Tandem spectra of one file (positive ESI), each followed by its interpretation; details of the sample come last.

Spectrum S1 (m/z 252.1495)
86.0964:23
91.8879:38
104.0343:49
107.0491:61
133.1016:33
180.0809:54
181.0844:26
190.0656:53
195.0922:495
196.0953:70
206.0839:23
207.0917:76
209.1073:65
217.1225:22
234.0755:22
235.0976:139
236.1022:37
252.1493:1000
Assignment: C16H18N3+; most likely C16H17N3 as [M+H]+. No structure assigned. Elutes at 2.4 min.
Structure candidates for C16H17N3 [M+H]+, most likely first: N-demethylmirtazapine, c1ccc2c(c1)Cc1cccnc1N1CCNCC21: 0.43 | Cc1cc2c3ccccc3nc-2c2n1C(C)NCC2: 0.12 | something else: 0.45
Peak formulas, by exact mass: m/z 86.0964 C5H12N+ | m/z 133.1016 C10H13+ | m/z 180.0809 C13H10N+ (C3H8N2 lost) | m/z 195.0922 C13H11N2+ (C3H7N lost) | m/z 207.0917 C14H11N2+ (C2H7N lost) | m/z 209.1073 C14H13N2+ (C2H5N lost) | m/z 252.1493 C16H18N3+ precursor

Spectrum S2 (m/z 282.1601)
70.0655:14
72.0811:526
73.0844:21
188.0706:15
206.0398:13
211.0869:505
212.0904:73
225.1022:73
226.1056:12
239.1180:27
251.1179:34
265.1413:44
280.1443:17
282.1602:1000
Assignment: Neutral formula C17H19N3O ([M+H]+); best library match 8-Hydroxy Mirtazapine, SMILES c1ccc2c(c1)Cc1cc(O)cnc1N1CCN(C)CC21. Elutes at 2.4 min.
Peak formulas, by exact mass: m/z 70.0655 C4H8N+ | m/z 72.0811 C4H10N+ | m/z 211.0869 C13H11N2O+ (C4H9N lost) | m/z 225.1022 C14H13N2O+ (C3H7N lost) | m/z 239.1180 C15H15N2O+ (C2H5N lost) | m/z 251.1179 C16H15N2O+ (CH5N lost) | m/z 282.1602 C17H20N3O+ precursor

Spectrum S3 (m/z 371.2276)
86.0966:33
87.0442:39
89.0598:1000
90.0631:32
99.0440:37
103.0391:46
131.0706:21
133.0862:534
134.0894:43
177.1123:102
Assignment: Best structure, with high confidence: Octaethylene glycol, OCCOCCOCCOCCOCCOCCOCCOCCO (C16H34O9, [M+H]+). Likely class: Organooxygen compounds. Elutes at 2.4 min.
Structure candidates for C16H34O9 [M+H]+, most likely first: Octaethylene glycol, OCCOCCOCCOCCOCCOCCOCCOCCO: 0.91 | something else: 0.09
Peak formulas, by exact mass: m/z 89.0598 C4H9O2+ (*CCOCCO) | m/z 103.0391 C4H7O3+ | m/z 133.0862 C6H13O3+ (*CCOCCOCCO) | m/z 177.1123 C8H17O4+ (*CCOCCOCCOCCO)

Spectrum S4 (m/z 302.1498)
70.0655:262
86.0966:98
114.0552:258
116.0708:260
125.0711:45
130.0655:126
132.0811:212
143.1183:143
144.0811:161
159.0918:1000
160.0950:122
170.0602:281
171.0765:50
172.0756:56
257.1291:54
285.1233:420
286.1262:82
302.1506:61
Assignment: Tentative: trp-pro (C16H19N3O3, [M+H]+), c1ccc2c(CC(N)C(=O)N3CCCC3C(=O)O)c[nH]c2c1, or a close isomer. Class: Organic acids and derivatives > Carboxylic acids and derivatives. Elutes at 2.5 min.
Peak formulas, by exact mass: m/z 132.0811 C9H10N+ | m/z 144.0811 C10H10N+ | m/z 159.0918 C10H11N2+ | m/z 170.0602 C11H8NO+ | m/z 257.1291 C15H17N2O2+ (CH3NO lost) | m/z 285.1233 C16H17N2O3+ (NH3 lost) | m/z 302.1506 C16H20N3O3+ precursor

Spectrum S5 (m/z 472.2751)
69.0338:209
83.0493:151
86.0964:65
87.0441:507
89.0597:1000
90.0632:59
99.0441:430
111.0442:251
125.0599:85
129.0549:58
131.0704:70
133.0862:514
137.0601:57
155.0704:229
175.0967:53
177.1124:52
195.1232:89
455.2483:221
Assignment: Composition C20H42NO11+; not identified further. Elutes at 2.5 min.
Peak formulas, by exact mass: m/z 69.0338 C4H5O+ | m/z 83.0493 C5H7O+ | m/z 87.0441 C4H7O2+ | m/z 89.0597 C4H9O2+ | m/z 99.0441 C5H7O2+ | m/z 111.0442 C6H7O2+ | m/z 125.0599 C7H9O2+ | m/z 129.0549 C6H9O3+ | m/z 131.0704 C6H11O3+ | m/z 133.0862 C6H13O3+ | m/z 137.0601 C8H9O2+ | m/z 155.0704 C8H11O3+ | m/z 175.0967 C8H15O4+ | m/z 177.1124 C8H17O4+ | m/z 195.1232 C8H19O5+ | m/z 455.2483 C20H39O11+ (NH3 lost)

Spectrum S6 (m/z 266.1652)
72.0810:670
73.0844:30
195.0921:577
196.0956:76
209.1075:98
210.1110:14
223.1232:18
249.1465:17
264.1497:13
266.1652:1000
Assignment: Mirtazapine, C17H19N3, [M+H]+, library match (level 2). SMILES CN1CCN2c3ncccc3Cc3ccccc3C2C1. Belongs to Organoheterocyclic compounds / Piperazinoazepines. Elutes at 2.5 min.
Peak formulas, by exact mass: m/z 72.0810 C4H10N+ | m/z 195.0921 C13H11N2+ (C4H9N lost) | m/z 209.1075 C14H13N2+ (C3H7N lost) | m/z 223.1232 C15H15N2+ (C2H5N lost) | m/z 266.1652 C17H20N3+ precursor

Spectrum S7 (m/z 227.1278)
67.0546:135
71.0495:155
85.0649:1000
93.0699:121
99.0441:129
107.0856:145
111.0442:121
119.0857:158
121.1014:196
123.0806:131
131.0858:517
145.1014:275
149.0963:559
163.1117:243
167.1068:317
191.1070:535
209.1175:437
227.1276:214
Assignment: Formula C12H18O4, ion [M+H]+. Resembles 12-hydroxyjasmonic acid (O=C(O)CC1CCC(=O)C1CC=CCCO) but not peak for peak; possibly an isomer. (Fatty Acyls). Elutes at 2.5 min.
Peak formulas, by exact mass: m/z 67.0546 C5H7+ | m/z 71.0495 C4H7O+ | m/z 85.0649 C5H9O+ | m/z 93.0699 C7H9+ | m/z 111.0442 C6H7O2+ | m/z 119.0857 C9H11+ | m/z 131.0858 C10H11+ (C2H8O4 lost) | m/z 145.1014 C11H13+ (CH6O4 lost) | m/z 149.0963 C10H13O+ (C2H6O3 lost) | m/z 163.1117 C11H15O+ (CH2O2 + H2O lost) | m/z 167.1068 C10H15O2+ (C2H4O2 lost) | m/z 191.1070 C12H15O2+ (2 H2O lost) | m/z 209.1175 C12H17O3+ (H2O lost) | m/z 227.1276 C12H19O4+ precursor

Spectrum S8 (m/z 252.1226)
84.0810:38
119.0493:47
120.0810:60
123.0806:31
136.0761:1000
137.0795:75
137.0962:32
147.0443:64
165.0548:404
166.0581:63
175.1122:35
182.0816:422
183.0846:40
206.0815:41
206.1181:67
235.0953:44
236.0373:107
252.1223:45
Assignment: Tentative: Tyr-C4:0 (C13H17NO4, [M+H]+), CCCC(=O)NC(Cc1ccc(O)cc1)C(=O)O, or a close isomer. Elutes at 2.6 min.
Peak formulas, by exact mass: m/z 119.0493 C8H7O+ | m/z 120.0810 C8H10N+ | m/z 136.0761 C8H10NO+ | m/z 147.0443 C9H7O2+ | m/z 165.0548 C9H9O3+ (C4H9NO lost) | m/z 182.0816 C9H12NO3+ (C4H6O lost) | m/z 206.1181 C12H16NO2+ (CH2O2 lost) | m/z 252.1223 C13H18NO4+ precursor

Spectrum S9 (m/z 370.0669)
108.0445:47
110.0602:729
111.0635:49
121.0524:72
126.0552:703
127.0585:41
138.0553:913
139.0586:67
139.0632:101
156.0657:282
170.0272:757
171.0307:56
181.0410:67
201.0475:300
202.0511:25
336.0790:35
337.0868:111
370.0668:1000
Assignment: C15H14F2N3O4S+; most likely C15H13F2N3O4S as [M+H]+. No structure assigned. Likely class: Benzimidazoles. Elutes at 2.6 min.
Structure candidates for C15H13F2N3O4S [M+H]+, most likely first: COc1c(CS(=O)c2nc3ccc(OC(F)F)cc3[nH]2)[nH]ccc1=O: 0.30 | COc1c(CSc2nc3cc(O)c(OC(F)F)cc3[nH]2)[nH]ccc1=O (in silico): 0.03 | something else: 0.67
Peak formulas, by exact mass: m/z 108.0445 C6H6NO+ | m/z 110.0602 C6H8NO+ | m/z 126.0552 C6H8NO2+ | m/z 181.0410 C8H6FN2O2+ | m/z 337.0868 C15H13F2N3O4+• | m/z 370.0668 C15H14F2N3O4S+ precursor

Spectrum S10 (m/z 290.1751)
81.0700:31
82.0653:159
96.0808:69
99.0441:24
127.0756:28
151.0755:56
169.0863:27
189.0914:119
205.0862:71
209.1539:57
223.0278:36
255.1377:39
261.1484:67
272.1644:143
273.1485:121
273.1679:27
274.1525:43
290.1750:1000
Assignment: Level 3: C17H23NO3 | [M+H]+ | COc1cc2c(cc1OC)C(=O)C(CC1CCNCC1)C2 or isomer. (Indanes). Elutes at 2.7 min.
Peak formulas, by exact mass: m/z 82.0653 C5H8N+ | m/z 96.0808 C6H10N+ | m/z 151.0755 C9H11O2+ | m/z 189.0914 C12H13O2+ | m/z 205.0862 C12H13O3+ (C5H11N lost) | m/z 255.1377 C17H19O2+ (H2O + NH3 lost) | m/z 261.1484 C16H21O3+ (CH3N lost) | m/z 272.1644 C17H22NO2+ (H2O lost) | m/z 273.1485 C17H21O3+ (NH3 lost) | m/z 290.1750 C17H24NO3+ precursor

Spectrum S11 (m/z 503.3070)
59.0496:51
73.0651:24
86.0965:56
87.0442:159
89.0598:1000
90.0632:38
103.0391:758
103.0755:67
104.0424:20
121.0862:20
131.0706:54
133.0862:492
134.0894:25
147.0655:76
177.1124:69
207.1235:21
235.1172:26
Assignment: Formula C22H46O12, ion [M+H]+. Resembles undecaethylene glycol (C(COCCOCCOCCOCCOCCOCCO)OCCOCCOCCOCCO) but not peak for peak; possibly an isomer. Compound class: Organic oxygen compounds / Organooxygen compounds. Elutes at 2.7 min.
Peak formulas, by exact mass: m/z 87.0442 C4H7O2+ | m/z 89.0598 C4H9O2+ | m/z 131.0706 C6H11O3+ | m/z 133.0862 C6H13O3+ | m/z 177.1124 C8H17O4+

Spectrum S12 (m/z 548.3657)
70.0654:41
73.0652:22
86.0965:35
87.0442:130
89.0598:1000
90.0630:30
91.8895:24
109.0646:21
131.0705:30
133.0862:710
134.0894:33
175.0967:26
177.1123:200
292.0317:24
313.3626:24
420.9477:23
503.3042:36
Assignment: C24H54NO12+; most likely C24H50O12 as [M+NH4]+. No structure assigned. Likely class: Organooxygen compounds. Elutes at 2.7 min.
Structure candidates for C24H50O12 [M+NH4]+, most likely first: CCOCCOCCOCCOCCOCCOCCOCCOCCOCCOCCOCCO (in silico): 0.13 | something else: 0.87
Peak formulas, by exact mass: m/z 87.0442 C4H7O2+ | m/z 89.0598 C4H9O2+ | m/z 133.0862 C6H13O3+ | m/z 177.1123 C8H17O4+

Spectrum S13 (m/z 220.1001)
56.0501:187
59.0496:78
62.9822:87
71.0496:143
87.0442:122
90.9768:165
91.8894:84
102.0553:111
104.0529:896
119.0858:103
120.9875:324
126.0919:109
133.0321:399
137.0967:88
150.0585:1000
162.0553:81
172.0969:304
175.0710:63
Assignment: C9H17NO3S, [M+H]+: Met-C4:0 or an isomer (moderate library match). CCCC(=O)NC(CCSC)C(=O)O. Elutes at 2.7 min.
Peak formulas, by exact mass: m/z 56.0501 C3H6N+ | m/z 71.0496 C4H7O+ | m/z 102.0553 C4H8NO2+ | m/z 104.0529 C4H10NS+ | m/z 126.0919 C7H12NO+ (C2H6O2S lost) | m/z 133.0321 C5H9O2S+ (C4H9NO lost) | m/z 150.0585 C5H12NO2S+ (C4H6O lost) | m/z 172.0969 C8H14NO3+ (CH4S lost)

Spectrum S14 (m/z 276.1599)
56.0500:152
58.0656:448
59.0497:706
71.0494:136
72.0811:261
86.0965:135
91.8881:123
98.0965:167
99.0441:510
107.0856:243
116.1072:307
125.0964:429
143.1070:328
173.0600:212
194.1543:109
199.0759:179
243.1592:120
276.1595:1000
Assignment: C16H22NO3+; most likely C16H21NO3 as [M+H]+. No structure assigned. Likely class: Naphthalenes. Elutes at 2.8 min.
Structure candidates for C16H21NO3 [M+H]+, most likely first: 4-Hydroxypropranolol, CC(C)NCC(O)COc1ccc(O)c2ccccc12: 0.49 | 5-[2-hydroxy-3-(propan-2-ylamino)propoxy]naphthalen-1-ol, CC(C)NCC(O)COc1cccc2c(O)cccc12: 0.05 | 7-Hydroxy Propranolol, CC(C)NCC(O)COc1cccc2ccc(O)cc12: 0.04 | something else: 0.42
Peak formulas, by exact mass: m/z 56.0500 C3H6N+ | m/z 58.0656 C3H8N+ | m/z 59.0497 C3H7O+ | m/z 71.0494 C4H7O+ | m/z 72.0811 C4H10N+ | m/z 86.0965 C5H12N+ | m/z 98.0965 C6H12N+ | m/z 99.0441 C5H7O2+ | m/z 107.0856 C8H11+ | m/z 116.1072 C6H14NO+ | m/z 125.0964 C8H13O+ | m/z 143.1070 C8H15O2+ | m/z 173.0600 C11H9O2+ | m/z 194.1543 C12H20NO+ (C4H2O2 lost) | m/z 199.0759 C13H11O2+ (C3H11NO lost) | m/z 276.1595 C16H22NO3+ precursor

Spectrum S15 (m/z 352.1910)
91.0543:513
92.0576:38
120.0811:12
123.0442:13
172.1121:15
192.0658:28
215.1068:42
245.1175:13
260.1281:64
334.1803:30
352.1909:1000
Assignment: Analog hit: donepezil | COc1cc2c(cc1OC)C(=O)C(CC1CCN(Cc3ccccc3)CC1)C2 | [M+H]+ | delta -28.0313 | -C2H4. (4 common, 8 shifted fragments) Formula C22H25NO3, [M+H]+. The formula is firmer than the structure. Elutes at 2.9 min.
Peak formulas, by exact mass: m/z 91.0543 C7H7+ | m/z 120.0811 C8H10N+ | m/z 123.0442 C7H7O2+ | m/z 172.1121 C12H14N+ | m/z 215.1068 C14H15O2+ | m/z 245.1175 C15H17O3+ | m/z 260.1281 C15H18NO3+ (C7H8 lost) | m/z 334.1803 C22H24NO2+ (H2O lost) | m/z 352.1909 C22H26NO3+ precursor

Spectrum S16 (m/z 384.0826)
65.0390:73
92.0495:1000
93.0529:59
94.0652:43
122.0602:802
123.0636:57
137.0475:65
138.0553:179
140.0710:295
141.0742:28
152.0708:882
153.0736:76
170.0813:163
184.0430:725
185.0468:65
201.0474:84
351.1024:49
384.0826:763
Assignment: C16H16F2N3O4S+; most likely C16H15F2N3O4S as [M+H]+. No structure assigned. Likely class: Benzimidazoles. Elutes at 2.9 min.
Structure candidates for C16H15F2N3O4S [M+H]+, most likely first: COc1ccnc(CSn2cnc3c2CCC2=C3OC(F)(F)O2)c1OC: 0.16 | COc1ccnc(CSc2nc3cc(OC(F)F)c(O)cc3[nH]2)c1OC (in silico): 0.09 | Pantoprazole, COc1ccnc(CS(=O)c2nc3cc(OC(F)F)ccc3[nH]2)c1OC: 0.04 | something else: 0.71
Peak formulas, by exact mass: m/z 92.0495 C6H6N+ | m/z 94.0652 C6H8N+ | m/z 122.0602 C7H8NO+ | m/z 152.0708 C8H10NO2+ | m/z 184.0430 C8H10NO2S+ | m/z 384.0826 C16H16F2N3O4S+ precursor

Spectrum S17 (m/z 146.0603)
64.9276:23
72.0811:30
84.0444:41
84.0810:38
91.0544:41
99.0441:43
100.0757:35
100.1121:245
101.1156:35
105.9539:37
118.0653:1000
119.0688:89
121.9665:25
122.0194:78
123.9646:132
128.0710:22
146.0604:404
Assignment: Composition C9H8NO+; not identified further. Likely class: Indoles and derivatives. Elutes at 2.9 min.
Peak formulas, by exact mass: m/z 91.0544 C7H7+ (C2HNO lost) | m/z 118.0653 C8H8N+ (CO lost) | m/z 146.0604 C9H8NO+ precursor

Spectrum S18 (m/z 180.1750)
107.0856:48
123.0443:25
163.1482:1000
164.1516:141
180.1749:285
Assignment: Composition C12H22N+; not identified further. Likely class: Organonitrogen compounds. Elutes at 3.0 min.
Peak formulas, by exact mass: m/z 107.0856 C8H11+ (C4H11N lost) | m/z 163.1482 C12H19+ (NH3 lost) | m/z 180.1749 C12H22N+ precursor

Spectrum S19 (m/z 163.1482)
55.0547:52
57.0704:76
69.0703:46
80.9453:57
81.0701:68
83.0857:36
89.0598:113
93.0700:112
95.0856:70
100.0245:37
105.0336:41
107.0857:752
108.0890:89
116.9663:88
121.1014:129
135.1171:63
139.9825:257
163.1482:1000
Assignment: Composition C12H19+; not identified further. Elutes at 3.0 min.
Peak formulas, by exact mass: m/z 55.0547 C4H7+ | m/z 57.0704 C4H9+ | m/z 69.0703 C5H9+ (C7H10 lost) | m/z 81.0701 C6H9+ (C6H10 lost) | m/z 83.0857 C6H11+ (C6H8 lost) | m/z 93.0700 C7H9+ (C5H10 lost) | m/z 95.0856 C7H11+ (C5H8 lost) | m/z 107.0857 C8H11+ (C4H8 lost) | m/z 121.1014 C9H13+ (C3H6 lost) | m/z 135.1171 C10H15+ (C2H4 lost) | m/z 163.1482 C12H19+ precursor

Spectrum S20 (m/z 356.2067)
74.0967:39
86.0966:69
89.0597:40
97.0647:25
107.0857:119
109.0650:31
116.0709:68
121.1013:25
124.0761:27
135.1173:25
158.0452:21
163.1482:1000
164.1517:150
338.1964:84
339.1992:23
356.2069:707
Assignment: Composition C18H30NO6+; not identified further. Likely class: Organooxygen compounds. Elutes at 3.0 min.
Peak formulas, by exact mass: m/z 86.0966 C5H12N+ | m/z 107.0857 C8H11+ | m/z 116.0709 C5H10NO2+ | m/z 163.1482 C12H19+ | m/z 338.1964 C18H28NO5+ (H2O lost) | m/z 356.2069 C18H30NO6+ precursor

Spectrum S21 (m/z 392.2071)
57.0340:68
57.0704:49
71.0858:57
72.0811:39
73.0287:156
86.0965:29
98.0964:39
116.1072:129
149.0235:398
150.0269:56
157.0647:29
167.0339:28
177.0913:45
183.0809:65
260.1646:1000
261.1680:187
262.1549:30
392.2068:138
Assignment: C21H30NO6+; most likely C21H29NO6 as [M+H]+. No structure assigned. Likely class: Naphthalenes. Elutes at 3.1 min.
Structure candidates for C21H29NO6 [M+H]+, most likely first: CC(C)NCC(COc1cccc2ccccc12)OC1OCC(O)C(O)C1O (in silico): 0.24 | something else: 0.76
Peak formulas, by exact mass: m/z 57.0340 C3H5O+ | m/z 57.0704 C4H9+ | m/z 71.0858 C5H11+ | m/z 73.0287 C3H5O2+ | m/z 116.1072 C6H14NO+ | m/z 149.0235 C8H5O3+ | m/z 177.0913 C11H13O2+ | m/z 183.0809 C13H11O+ | m/z 260.1646 C16H22NO2+ | m/z 392.2068 C21H30NO6+ precursor

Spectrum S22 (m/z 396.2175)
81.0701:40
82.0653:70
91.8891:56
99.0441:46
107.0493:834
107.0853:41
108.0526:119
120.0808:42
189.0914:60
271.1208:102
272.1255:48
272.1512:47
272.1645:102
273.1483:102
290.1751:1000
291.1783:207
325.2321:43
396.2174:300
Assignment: C24H30NO4+; most likely C24H29NO4 as [M+H]+. No structure assigned. Elutes at 3.1 min.
Peak formulas, by exact mass: m/z 82.0653 C5H8N+ | m/z 99.0441 C5H7O2+ | m/z 107.0493 C7H7O+ | m/z 107.0853 C8H11+ | m/z 120.0808 C8H10N+ | m/z 189.0914 C12H13O2+ | m/z 271.1208 C16H17NO3+• | m/z 272.1645 C17H22NO2+ | m/z 273.1483 C17H21O3+ | m/z 290.1751 C17H24NO3+ | m/z 396.2174 C24H30NO4+ precursor

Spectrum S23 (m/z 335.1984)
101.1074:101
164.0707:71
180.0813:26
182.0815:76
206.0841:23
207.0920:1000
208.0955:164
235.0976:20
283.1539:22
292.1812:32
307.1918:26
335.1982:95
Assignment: C19H23N6+; most likely C19H22N6 as [M+H]+. No structure assigned. Likely class: Benzene and substituted derivatives. Elutes at 3.1 min.
Structure candidates for C19H22N6 [M+H]+, most likely first: CCCCC(N)=NCc1ccc(-c2ccccc2-c2nn[nH]n2)cc1: 0.29 | CN1CCN(Cc2ccc(-c3ccccc3-c3nn[nH]n3)cc2)CC1: 0.17 | something else: 0.54
Peak formulas, by exact mass: m/z 101.1074 C5H13N2+ | m/z 207.0920 C14H11N2+ | m/z 335.1982 C19H23N6+ precursor

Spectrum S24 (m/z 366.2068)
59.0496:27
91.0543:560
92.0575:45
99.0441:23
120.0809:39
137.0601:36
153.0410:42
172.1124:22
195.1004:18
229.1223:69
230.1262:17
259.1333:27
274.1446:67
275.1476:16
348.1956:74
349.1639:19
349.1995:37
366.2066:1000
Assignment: C23H28NO3+; most likely C23H27NO3 as [M+H]+. No structure assigned. Likely class: Piperidines. Elutes at 3.1 min.
Structure candidates for C23H27NO3 [M+H]+, most likely first: 6-O-Desmethyldonepezil, COc1cc2c(cc1O)C(=O)C(CC1CCN(Cc3ccccc3)CC1)C2: 0.21 | 5-O-desmethyldonepezil, COc1cc2c(cc1O)CC(CC1CCN(Cc3ccccc3)CC1)C2=O: 0.18 | something else: 0.61
Peak formulas, by exact mass: m/z 59.0496 C3H7O+ | m/z 91.0543 C7H7+ | m/z 99.0441 C5H7O2+ | m/z 120.0809 C8H10N+ | m/z 137.0601 C8H9O2+ | m/z 229.1223 C15H17O2+ | m/z 259.1333 C16H19O3+ | m/z 274.1446 C16H20NO3+ (C7H8 lost) | m/z 348.1956 C23H26NO2+ (H2O lost) | m/z 366.2066 C23H28NO3+ precursor

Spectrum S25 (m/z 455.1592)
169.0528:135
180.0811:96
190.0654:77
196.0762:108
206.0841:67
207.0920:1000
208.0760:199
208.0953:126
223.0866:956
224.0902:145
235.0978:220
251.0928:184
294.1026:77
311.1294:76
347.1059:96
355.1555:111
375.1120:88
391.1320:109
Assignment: C22H24ClN6O3+; most likely C22H23ClN6O3 as [M+H]+. No structure assigned. Likely class: Azoles. Elutes at 3.2 min.
Peak formulas, by exact mass: m/z 169.0528 C8H10ClN2+ | m/z 180.0811 C13H10N+ | m/z 190.0654 C14H8N+ | m/z 196.0762 C13H10NO+ | m/z 207.0920 C14H11N2+ | m/z 208.0760 C14H10NO+ | m/z 223.0866 C14H11N2O+ | m/z 235.0978 C14H11N4+ | m/z 251.0928 C14H11N4O+ | m/z 294.1026 C20H12N3+ | m/z 311.1294 C20H15N4+ | m/z 347.1059 C20H16ClN4+ | m/z 355.1555 C22H19N4O+ | m/z 375.1120 C20H16ClN6+ (C2H8O3 lost)

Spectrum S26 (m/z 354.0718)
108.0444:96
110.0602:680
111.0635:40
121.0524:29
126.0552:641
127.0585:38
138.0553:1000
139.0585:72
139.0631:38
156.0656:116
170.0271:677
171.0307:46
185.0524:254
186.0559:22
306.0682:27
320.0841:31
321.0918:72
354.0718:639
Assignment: [M+H]+, C15H13F2N3O3S, COc1c(CSc2nc3ccc(OC(F)F)cc3[nH]2)[nH]ccc1=O, 4'-O-Demethyl pantoprazole sulfide [level 2]. Elutes at 3.2 min.
Peak formulas, by exact mass: m/z 108.0444 C6H6NO+ | m/z 110.0602 C6H8NO+ | m/z 126.0552 C6H8NO2+ (*c1[nH]ccc(=O)c1OC) | m/z 138.0553 C7H8NO2+ (*Cc1[nH]ccc(=O)c1OC) | m/z 170.0271 C7H8NO2S+ (*SCc1[nH]ccc(=O)c1OC) | m/z 185.0524 C8H7F2N2O+ (*c1nc2ccc(OC(F)F)cc2[nH]1) | m/z 306.0682 C14H10F2N3O3+ (CH4S lost) | m/z 320.0841 C15H12F2N3O3+ (H2S lost) | m/z 354.0718 C15H14F2N3O3S+ precursor

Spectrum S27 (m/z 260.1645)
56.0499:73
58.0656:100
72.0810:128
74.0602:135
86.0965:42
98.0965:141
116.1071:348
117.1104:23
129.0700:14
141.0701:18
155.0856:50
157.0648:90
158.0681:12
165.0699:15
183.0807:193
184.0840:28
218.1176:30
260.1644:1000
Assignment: Composition C16H22NO2+; not identified further. Likely class: Naphthalenes. Elutes at 3.2 min.
Peak formulas, by exact mass: m/z 56.0499 C3H6N+ | m/z 58.0656 C3H8N+ | m/z 72.0810 C4H10N+ | m/z 74.0602 C3H8NO+ | m/z 86.0965 C5H12N+ | m/z 98.0965 C6H12N+ | m/z 116.1071 C6H14NO+ | m/z 141.0701 C11H9+ | m/z 155.0856 C12H11+ | m/z 157.0648 C11H9O+ | m/z 165.0699 C13H9+ (C3H13NO2 lost) | m/z 183.0807 C13H11O+ (C3H11NO lost) | m/z 218.1176 C13H16NO2+ (C3H6 lost) | m/z 260.1644 C16H22NO2+ precursor

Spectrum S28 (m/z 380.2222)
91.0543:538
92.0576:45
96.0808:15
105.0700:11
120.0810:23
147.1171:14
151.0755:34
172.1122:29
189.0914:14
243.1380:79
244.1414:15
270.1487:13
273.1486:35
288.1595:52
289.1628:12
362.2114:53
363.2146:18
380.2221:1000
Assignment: Putatively donepezil (C24H29NO3, [M+H]+): COc1cc2c(cc1OC)C(=O)C(CC1CCN(Cc3ccccc3)CC1)C2. Compound class: Organoheterocyclic compounds > Piperidines. Elutes at 3.3 min.
Peak formulas, by exact mass: m/z 91.0543 C7H7+ benzyl/tropylium | m/z 96.0808 C6H10N+ | m/z 105.0700 C8H9+ | m/z 120.0810 C8H10N+ | m/z 151.0755 C9H11O2+ | m/z 172.1122 C12H14N+ | m/z 189.0914 C12H13O2+ | m/z 243.1380 C16H19O2+ | m/z 270.1487 C17H20NO2+ | m/z 273.1486 C17H21O3+ | m/z 288.1595 C17H22NO3+ (*N1CCC(CC2Cc3cc(OC)c(OC)cc3C2=O)CC1) | m/z 362.2114 C24H28NO2+ (H2O lost) | m/z 380.2221 C24H30NO3+ precursor

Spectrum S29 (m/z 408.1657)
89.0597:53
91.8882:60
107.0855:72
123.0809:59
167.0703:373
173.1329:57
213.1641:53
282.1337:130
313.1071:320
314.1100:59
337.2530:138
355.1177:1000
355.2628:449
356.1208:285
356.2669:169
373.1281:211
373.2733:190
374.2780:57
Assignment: Composition C20H26NO8+; not identified further. Elutes at 3.3 min.
Peak formulas, by exact mass: m/z 89.0597 C4H9O2+ | m/z 107.0855 C8H11+ | m/z 123.0809 C8H11O+ | m/z 167.0703 C9H11O3+ | m/z 173.1329 C13H17+ | m/z 213.1641 C16H21+ | m/z 282.1337 C14H20NO5+ | m/z 313.1071 C18H17O5+ (C2H9NO3 lost) | m/z 355.1177 C20H19O6+ (2 H2O + NH3 lost) | m/z 373.1281 C20H21O7+ (H2O + NH3 lost)

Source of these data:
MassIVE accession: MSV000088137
